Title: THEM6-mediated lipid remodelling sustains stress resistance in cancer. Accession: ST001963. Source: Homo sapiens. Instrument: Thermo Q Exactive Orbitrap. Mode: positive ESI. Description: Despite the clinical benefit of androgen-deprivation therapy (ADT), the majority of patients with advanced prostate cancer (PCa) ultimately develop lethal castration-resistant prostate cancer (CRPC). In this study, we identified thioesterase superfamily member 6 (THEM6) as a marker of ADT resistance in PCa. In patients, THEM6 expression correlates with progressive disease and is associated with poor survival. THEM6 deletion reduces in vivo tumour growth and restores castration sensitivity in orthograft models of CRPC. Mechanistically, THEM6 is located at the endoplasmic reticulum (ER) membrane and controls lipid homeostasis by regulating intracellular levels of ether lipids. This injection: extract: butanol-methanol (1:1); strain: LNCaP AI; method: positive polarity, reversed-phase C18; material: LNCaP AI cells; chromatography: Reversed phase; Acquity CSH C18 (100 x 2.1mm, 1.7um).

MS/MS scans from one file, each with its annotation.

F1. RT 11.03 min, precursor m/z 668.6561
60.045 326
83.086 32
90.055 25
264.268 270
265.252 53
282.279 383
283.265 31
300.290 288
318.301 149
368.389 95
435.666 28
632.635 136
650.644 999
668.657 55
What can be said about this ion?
Composition C42H86NO4+; not identified further. Class: Sphingolipids. (p = 1.00).
Peak formulas, by exact mass: m/z 60.045 C2H6NO+; m/z 264.268 C18H34N+; m/z 265.252 C18H33O+; m/z 282.279 C18H36NO+; m/z 300.290 C18H38NO2+; m/z 318.301 C18H40NO3+; m/z 368.389 C24H50NO+; m/z 632.635 C42H82NO2+ (2 H2O lost); m/z 650.644 C42H84NO3+ (H2O lost); m/z 668.657 C42H86NO4+ precursor

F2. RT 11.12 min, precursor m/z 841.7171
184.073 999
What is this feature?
Lipid: SM 44:2;O2 (C49H97N2O6P, [M+H]+).
Peak formulas, by exact mass: m/z 184.073 C5H15NO4P+

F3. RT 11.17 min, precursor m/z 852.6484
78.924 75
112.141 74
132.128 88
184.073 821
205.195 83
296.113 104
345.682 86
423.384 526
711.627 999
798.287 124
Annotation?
Composition C49H91NO8P+; not identified further. Class: Glycerophospholipids. (p = 1.00).
Peak formulas, by exact mass: m/z 184.073 C5H15NO4P+; m/z 205.195 C15H25+; m/z 423.384 C27H51O3+; m/z 711.627 C47H83O4+

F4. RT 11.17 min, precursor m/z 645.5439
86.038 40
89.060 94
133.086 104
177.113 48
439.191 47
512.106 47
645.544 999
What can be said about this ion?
Ion formula probably C39H74NaO5+.

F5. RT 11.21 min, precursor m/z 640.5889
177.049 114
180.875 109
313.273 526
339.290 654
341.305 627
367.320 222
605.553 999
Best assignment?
Level 3: DG 36:1 | C39H74O5 | [M+NH4]+. Only the total of carbons and double bonds is known.
Peak formulas, by exact mass: m/z 313.273 C19H37O3+; m/z 339.290 C21H39O3+; m/z 341.305 C21H41O3+; m/z 367.320 C23H43O3+; m/z 605.553 C39H73O4+ (H2O + NH3 lost)

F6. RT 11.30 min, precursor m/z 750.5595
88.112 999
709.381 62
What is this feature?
No confident match or formula.

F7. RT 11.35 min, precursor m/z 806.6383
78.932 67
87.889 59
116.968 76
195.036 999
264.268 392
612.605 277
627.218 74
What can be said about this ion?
Unknown.

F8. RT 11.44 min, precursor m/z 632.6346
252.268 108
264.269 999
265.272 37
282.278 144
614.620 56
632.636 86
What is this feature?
Composition C42H82NO2+; not identified further. Class: Sphingolipids. (p = 1.00).
Peak formulas, by exact mass: m/z 252.268 C17H34N+; m/z 264.269 C18H34N+; m/z 282.278 C18H36NO+; m/z 632.636 C42H82NO2+ precursor

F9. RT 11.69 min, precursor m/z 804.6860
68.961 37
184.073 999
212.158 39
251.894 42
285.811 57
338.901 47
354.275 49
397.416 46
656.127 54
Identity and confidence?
[M+H]+ of PC O-38:0, C46H94NO7P (rule-based lipid annotation).
Peak formulas, by exact mass: m/z 184.073 C5H15NO4P+

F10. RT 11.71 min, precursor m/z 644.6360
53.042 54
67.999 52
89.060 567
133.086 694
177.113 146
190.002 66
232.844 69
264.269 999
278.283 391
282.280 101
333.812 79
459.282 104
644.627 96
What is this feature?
ceramide; Cer 43:2;O2; C43H83NO3; [M+H-H2O]+.
Peak formulas, by exact mass: m/z 264.269 C18H34N+; m/z 282.280 C18H36NO+; m/z 644.627 C43H82NO2+ precursor

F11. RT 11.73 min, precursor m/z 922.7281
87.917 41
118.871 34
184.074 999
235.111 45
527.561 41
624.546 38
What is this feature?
Fragments are those of a phosphatidylcholine. Mass fits PC 46:4, C54H100NO8P, as [M+H]+.
Peak formulas, by exact mass: m/z 184.074 C5H15NO4P+

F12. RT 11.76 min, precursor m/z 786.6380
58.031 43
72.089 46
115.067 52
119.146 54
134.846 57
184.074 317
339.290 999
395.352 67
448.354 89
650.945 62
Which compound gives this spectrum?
Likely formula C45H88NO7P ([M+H]+, ion C45H89NO7P+). Class: Glycerophospholipids. (p = 0.98).
Peak formulas, by exact mass: m/z 184.074 C5H15NO4P+; m/z 339.290 C21H39O3+; m/z 395.352 C25H47O3+; m/z 448.354 C24H51NO4P+

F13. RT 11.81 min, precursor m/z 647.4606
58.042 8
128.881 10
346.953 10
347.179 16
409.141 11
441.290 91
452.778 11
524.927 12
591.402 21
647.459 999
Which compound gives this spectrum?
No confident match or formula.

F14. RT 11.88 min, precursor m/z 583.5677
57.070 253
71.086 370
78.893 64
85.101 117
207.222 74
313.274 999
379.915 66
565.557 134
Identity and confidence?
Composition C37H75O4+; not identified further. Class: Glycerolipids. (p = 1.00).
Peak formulas, by exact mass: m/z 57.070 C4H9+; m/z 71.086 C5H11+; m/z 85.101 C6H13+; m/z 313.274 C19H37O3+; m/z 565.557 C37H73O3+ (H2O lost)

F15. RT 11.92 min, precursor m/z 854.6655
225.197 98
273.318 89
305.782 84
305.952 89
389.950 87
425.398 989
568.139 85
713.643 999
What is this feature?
[M+H]+ of PE 44:3, C49H92NO8P (rule-based lipid annotation).
Peak formulas, by exact mass: m/z 425.398 C27H53O3+; m/z 713.643 C47H85O4+

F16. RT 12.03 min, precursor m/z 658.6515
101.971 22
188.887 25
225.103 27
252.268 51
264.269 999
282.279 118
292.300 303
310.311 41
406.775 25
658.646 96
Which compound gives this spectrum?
Composition C44H84NO2+; not identified further. (p = 1.00).
Peak formulas, by exact mass: m/z 252.268 C17H34N+; m/z 264.269 C18H34N+; m/z 282.279 C18H36NO+; m/z 292.300 C20H38N+; m/z 310.311 C20H40NO+; m/z 658.646 C44H84NO2+ precursor

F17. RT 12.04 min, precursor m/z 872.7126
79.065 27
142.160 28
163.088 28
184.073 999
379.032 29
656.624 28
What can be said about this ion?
Lipid: PC 42:1 (C50H98NO8P, [M+H]+).
Peak formulas, by exact mass: m/z 184.073 C5H15NO4P+

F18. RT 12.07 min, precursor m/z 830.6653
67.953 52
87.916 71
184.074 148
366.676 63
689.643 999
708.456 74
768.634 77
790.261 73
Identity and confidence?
Composition C47H93NO8P+; not identified further. Class: Glycerophospholipids. (p = 0.94).
Peak formulas, by exact mass: m/z 184.074 C5H15NO4P+; m/z 689.643 C45H85O4+

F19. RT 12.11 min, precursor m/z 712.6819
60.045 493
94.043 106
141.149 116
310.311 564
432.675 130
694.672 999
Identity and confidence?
Likely formula C44H89NO5 ([M+H]+, ion C44H90NO5+). Class: Sphingolipids. (p = 0.98).
Peak formulas, by exact mass: m/z 60.045 C2H6NO+; m/z 310.311 C20H40NO+; m/z 694.672 C44H88NO4+ (H2O lost)

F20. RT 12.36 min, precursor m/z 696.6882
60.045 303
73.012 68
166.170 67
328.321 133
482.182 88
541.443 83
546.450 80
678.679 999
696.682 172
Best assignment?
Likely formula C44H89NO4 ([M+H]+, ion C44H90NO4+). Class: Sphingolipids. (p = 0.95).
Peak formulas, by exact mass: m/z 60.045 C2H6NO+; m/z 328.321 C20H42NO2+; m/z 678.679 C44H88NO3+ (H2O lost); m/z 696.682 C44H90NO4+ precursor

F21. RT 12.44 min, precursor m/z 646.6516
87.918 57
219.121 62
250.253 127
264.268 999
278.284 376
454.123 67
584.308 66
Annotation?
Fragments are those of a ceramide. Mass fits Cer 43:1;O2, C43H85NO3, as [M+H-H2O]+.
Peak formulas, by exact mass: m/z 250.253 C17H32N+; m/z 264.268 C18H34N+; m/z 278.284 C19H36N+

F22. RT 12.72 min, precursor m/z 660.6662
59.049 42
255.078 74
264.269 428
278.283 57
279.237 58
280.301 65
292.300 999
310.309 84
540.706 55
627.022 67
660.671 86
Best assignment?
Lipid: Cer 44:1;O2 (C44H87NO3, [M+H-H2O]+).
Peak formulas, by exact mass: m/z 59.049 C3H7O+; m/z 264.269 C18H34N+; m/z 280.301 C19H38N+; m/z 292.300 C20H38N+; m/z 660.671 C44H86NO2+ precursor

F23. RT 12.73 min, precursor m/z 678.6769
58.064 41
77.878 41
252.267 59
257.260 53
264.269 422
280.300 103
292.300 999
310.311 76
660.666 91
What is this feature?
Likely formula C44H87NO3 ([M+H]+, ion C44H88NO3+). Class: Sphingolipids. (p = 0.98).
Peak formulas, by exact mass: m/z 58.064 C3H8N+; m/z 264.269 C18H34N+; m/z 280.300 C19H38N+; m/z 292.300 C20H38N+; m/z 310.311 C20H40NO+; m/z 660.666 C44H86NO2+ (H2O lost)

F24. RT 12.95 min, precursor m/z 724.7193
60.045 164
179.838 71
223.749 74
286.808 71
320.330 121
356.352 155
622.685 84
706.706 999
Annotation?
Likely formula C46H93NO4 ([M+H]+, ion C46H94NO4+). Class: Sphingolipids. (p = 0.98).
Peak formulas, by exact mass: m/z 60.045 C2H6NO+; m/z 356.352 C22H46NO2+; m/z 622.685 C42H88NO+; m/z 706.706 C46H92NO3+ (H2O lost)

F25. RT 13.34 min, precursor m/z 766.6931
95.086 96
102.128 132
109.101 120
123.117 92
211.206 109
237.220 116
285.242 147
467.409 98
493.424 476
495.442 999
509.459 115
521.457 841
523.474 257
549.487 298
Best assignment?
Composition C47H92NO6+; not identified further. Class: Glycerolipids. (p = 1.00).
Peak formulas, by exact mass: m/z 95.086 C7H11+; m/z 109.101 C8H13+; m/z 123.117 C9H15+; m/z 211.206 C14H27O+; m/z 285.242 C17H33O3+; m/z 467.409 C29H55O4+; m/z 493.424 C31H57O4+; m/z 495.442 C31H59O4+; m/z 521.457 C33H61O4+; m/z 523.474 C33H63O4+; m/z 549.487 C35H65O4+

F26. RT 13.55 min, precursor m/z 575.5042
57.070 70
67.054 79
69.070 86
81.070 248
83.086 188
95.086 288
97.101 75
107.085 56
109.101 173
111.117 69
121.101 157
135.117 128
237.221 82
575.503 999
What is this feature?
Composition C37H67O4+; not identified further. (p = 0.99).
Peak formulas, by exact mass: m/z 57.070 C4H9+; m/z 67.054 C5H7+; m/z 69.070 C5H9+; m/z 81.070 C6H9+; m/z 83.086 C6H11+; m/z 95.086 C7H11+; m/z 97.101 C7H13+; m/z 107.085 C8H11+; m/z 109.101 C8H13+; m/z 111.117 C8H15+; m/z 121.101 C9H13+; m/z 135.117 C10H15+; m/z 237.221 C16H29O+; m/z 575.503 C37H67O4+ precursor

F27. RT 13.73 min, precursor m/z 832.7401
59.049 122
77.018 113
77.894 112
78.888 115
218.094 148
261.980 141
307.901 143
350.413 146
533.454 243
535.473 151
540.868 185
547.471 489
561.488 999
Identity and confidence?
Level 3: TG 49:3 | C52H94O6 | [M+NH4]+. Sum composition; the individual chains are not resolved.
Peak formulas, by exact mass: m/z 59.049 C3H7O+; m/z 218.094 C13H14O3+•; m/z 535.473 C34H63O4+; m/z 547.471 C35H63O4+; m/z 561.488 C36H65O4+

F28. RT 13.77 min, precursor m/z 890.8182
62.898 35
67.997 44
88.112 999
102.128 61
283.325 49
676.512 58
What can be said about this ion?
Composition C56H108NO6+; not identified further. (p = 0.91)

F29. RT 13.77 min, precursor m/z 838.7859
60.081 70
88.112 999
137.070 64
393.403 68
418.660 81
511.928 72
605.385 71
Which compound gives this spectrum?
Composition C52H104NO6+; not identified further. (p = 0.91)

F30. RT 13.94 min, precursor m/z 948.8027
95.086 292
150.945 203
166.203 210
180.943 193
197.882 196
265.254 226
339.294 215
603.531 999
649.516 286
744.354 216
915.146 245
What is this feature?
[M+NH4]+ of TG 58:8, C61H102O6 (rule-based lipid annotation). Only the total of carbons and double bonds is known.
Peak formulas, by exact mass: m/z 95.086 C7H11+; m/z 265.254 C18H33O+
